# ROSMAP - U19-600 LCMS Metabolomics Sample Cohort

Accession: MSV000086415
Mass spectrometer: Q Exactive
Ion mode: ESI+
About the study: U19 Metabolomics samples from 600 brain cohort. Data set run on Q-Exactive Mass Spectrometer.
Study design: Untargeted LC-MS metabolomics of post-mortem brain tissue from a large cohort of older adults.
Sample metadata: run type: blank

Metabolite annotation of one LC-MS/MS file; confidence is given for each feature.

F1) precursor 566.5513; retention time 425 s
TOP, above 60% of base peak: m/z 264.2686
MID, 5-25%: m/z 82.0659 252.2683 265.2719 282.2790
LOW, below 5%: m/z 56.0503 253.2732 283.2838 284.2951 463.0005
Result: Cer 18:1;O2/18:0, C36H71NO3, [M+H]+; ceramide by its class-specific fragments. Double-bond positions are not determined.
Annotated peaks: m/z 82.0659 C5H8N+; m/z 264.2686 C18H34N+

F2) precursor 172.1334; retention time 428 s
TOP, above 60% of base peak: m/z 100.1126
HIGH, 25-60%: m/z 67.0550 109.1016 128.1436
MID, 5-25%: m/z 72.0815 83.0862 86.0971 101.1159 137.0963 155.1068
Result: The ion is C9H18NO2+. Estimated probability 1.00.
Annotated peaks: m/z 67.0550 C5H7+; m/z 83.0862 C6H11+ (C3H7NO2 lost); m/z 109.1016 C8H13+ (CH5NO2 lost); m/z 137.0963 C9H13O+ (H2O + NH3 lost); m/z 155.1068 C9H15O2+ (NH3 lost)

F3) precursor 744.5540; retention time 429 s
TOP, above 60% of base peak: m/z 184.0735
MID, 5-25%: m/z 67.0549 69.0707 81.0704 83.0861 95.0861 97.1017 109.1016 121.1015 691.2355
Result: The ion is C41H79NO8P+. Class: Glycerophospholipids. Estimated probability 0.98.
Annotated peaks: m/z 67.0549 C5H7+; m/z 69.0707 C5H9+; m/z 81.0704 C6H9+; m/z 83.0861 C6H11+; m/z 95.0861 C7H11+; m/z 97.1017 C7H13+; m/z 109.1016 C8H13+; m/z 121.1015 C9H13+; m/z 184.0735 C5H15NO4P+
